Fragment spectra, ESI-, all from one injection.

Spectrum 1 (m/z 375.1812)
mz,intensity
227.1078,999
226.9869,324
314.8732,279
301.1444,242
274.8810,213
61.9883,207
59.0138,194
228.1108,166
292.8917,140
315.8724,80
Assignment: Composition C21H27O6-; not identified further. Likely class: Benzene and substituted derivatives. It comes off at 64 s. Energy setting: 30.
Peaks: 59.0138: C2H3O2-; 227.1078: C15H15O2-; 301.1444: C18H21O4- (C3H6O2 lost)

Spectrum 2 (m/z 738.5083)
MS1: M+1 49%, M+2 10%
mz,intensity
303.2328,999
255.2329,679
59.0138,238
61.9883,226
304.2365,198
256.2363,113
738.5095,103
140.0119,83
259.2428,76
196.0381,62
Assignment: phosphatidylethanolamine; PE 16:0_20:4; C41H74NO8P; [M-H]-. It comes off at 650 s. Energy setting: 30.
Peaks: 59.0138: C2H3O2-; 140.0119: C2H7NO4P-; 196.0381: C5H11NO5P-; 255.2329: C16H31O2-; 259.2428: C19H31-; 303.2328: C20H31O2-; 738.5095: precursor

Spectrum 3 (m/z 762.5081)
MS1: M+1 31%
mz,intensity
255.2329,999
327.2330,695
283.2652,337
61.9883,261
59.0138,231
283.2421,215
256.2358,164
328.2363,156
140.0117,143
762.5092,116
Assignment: Level 3: PE 16:0_22:6 | C43H74NO8P | [M-H]-. It comes off at 641 s. Energy setting: 30.
Peaks: 59.0138: C2H3O2-; 140.0117: C2H7NO4P-; 255.2329: C16H31O2-; 283.2421: C21H31-; 327.2330: C22H31O2-; 762.5092: precursor

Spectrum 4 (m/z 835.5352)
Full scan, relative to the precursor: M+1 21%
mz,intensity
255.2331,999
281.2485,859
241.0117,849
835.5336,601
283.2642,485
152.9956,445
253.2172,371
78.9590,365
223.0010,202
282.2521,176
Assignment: Lipid: PI 34:1 (C43H81O13P, [M-H]-). It comes off at 522 s. Energy setting: 30.
Peaks: 78.9590: O3P-; 152.9956: C3H6O5P-; 223.0010: C6H8O7P-; 241.0117: C6H10O8P-; 253.2172: C16H29O2-; 255.2331: C16H31O2-; 281.2485: C18H33O2-; 283.2642: C18H35O2-; 835.5336: precursor

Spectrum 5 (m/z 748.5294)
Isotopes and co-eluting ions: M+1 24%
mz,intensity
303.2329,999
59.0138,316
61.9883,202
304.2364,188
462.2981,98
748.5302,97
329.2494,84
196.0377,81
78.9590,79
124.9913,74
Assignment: Composition C43H75NO7P-; not identified further. Likely class: Glycerophospholipids. It comes off at 682 s. Energy setting: 30.
Peaks: 59.0138: C2H3O2-; 78.9590: O3P-; 196.0377: C5H11NO5P-; 303.2329: C20H31O2-; 329.2494: C22H33O2-; 462.2981: C23H45NO6P-; 748.5302: precursor

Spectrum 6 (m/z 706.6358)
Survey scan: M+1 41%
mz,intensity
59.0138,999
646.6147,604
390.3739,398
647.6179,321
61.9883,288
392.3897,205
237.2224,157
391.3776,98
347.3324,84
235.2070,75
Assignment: Composition C44H84NO5-; not identified further. Likely class: Sphingolipids. It comes off at 661 s. Energy setting: 30.
Peaks: 59.0138: C2H3O2-; 235.2070: C16H27O-; 237.2224: C16H29O-; 347.3324: C24H43O-; 390.3739: C26H48NO-; 392.3897: C26H50NO-; 646.6147: C42H80NO3- (C2H4O2 lost)

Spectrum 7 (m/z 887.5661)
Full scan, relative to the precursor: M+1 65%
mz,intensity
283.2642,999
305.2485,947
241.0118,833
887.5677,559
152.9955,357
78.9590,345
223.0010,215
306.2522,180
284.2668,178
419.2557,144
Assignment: PI 18:0_20:3, C47H85O13P, [M-H]-; phosphatidylinositol by its class-specific fragments. Chain lengths come from the fragments; sn-positions and double-bond positions are open. It comes off at 540 s. Energy setting: 30.
Peaks: 78.9590: O3P-; 152.9955: C3H6O5P-; 223.0010: C6H8O7P-; 241.0118: C6H10O8P-; 283.2642: C18H35O2-; 305.2485: C20H33O2-; 419.2557: C21H40O6P-; 887.5677: precursor

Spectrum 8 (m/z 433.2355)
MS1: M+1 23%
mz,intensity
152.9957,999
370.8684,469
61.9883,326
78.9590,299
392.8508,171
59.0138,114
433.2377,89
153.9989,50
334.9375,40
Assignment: Composition C21H38O7P-; not identified further. Likely class: Glycerophospholipids. It comes off at 109 s. Energy setting: 30.
Peaks: 59.0138: C2H3O2-; 78.9590: O3P-; 152.9957: C3H6O5P-; 433.2377: precursor

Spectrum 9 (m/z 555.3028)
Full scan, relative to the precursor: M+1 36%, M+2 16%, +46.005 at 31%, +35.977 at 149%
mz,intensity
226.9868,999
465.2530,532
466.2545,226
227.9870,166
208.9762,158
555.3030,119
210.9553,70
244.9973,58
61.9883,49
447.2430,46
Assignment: Unassigned. It comes off at 596 s. Energy setting: 30.

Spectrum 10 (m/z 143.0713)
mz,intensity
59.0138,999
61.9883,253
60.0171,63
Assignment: Composition C7H11O3-; not identified further. It comes off at 761 s. Energy setting: 30.
Peaks: 59.0138: C2H3O2- (C5H8O lost)

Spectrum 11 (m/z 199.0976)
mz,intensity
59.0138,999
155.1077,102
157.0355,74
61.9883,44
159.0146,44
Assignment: Composition C10H15O4-; not identified further. It comes off at 723 s. Energy setting: 30.
Peaks: 59.0138: C2H3O2-; 155.1077: C9H15O2- (CO2 lost)

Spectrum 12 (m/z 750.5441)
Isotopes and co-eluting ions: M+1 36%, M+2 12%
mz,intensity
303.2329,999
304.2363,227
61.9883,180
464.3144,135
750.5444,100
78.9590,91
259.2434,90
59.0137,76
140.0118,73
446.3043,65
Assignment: Composition C43H77NO7P-; not identified further. Likely class: Glycerophospholipids. It comes off at 797 s. Energy setting: 30.
Peaks: 59.0137: C2H3O2-; 78.9590: O3P-; 140.0118: C2H7NO4P-; 259.2434: C19H31-; 303.2329: C20H31O2-; 446.3043: C23H45NO5P-; 464.3144: C23H47NO6P-; 750.5444: precursor

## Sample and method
Sample origin: Homo sapiens
Instrument: Thermo Q Exactive Orbitrap
Clinical group: healthy control
Material: blood serum
Run details: chromatography: Reversed phase; ACQUITY UPLC BEH C18 (50 x 2.1 mm, 1.7 µm); treatment: C; sample source: Blood serum
Study: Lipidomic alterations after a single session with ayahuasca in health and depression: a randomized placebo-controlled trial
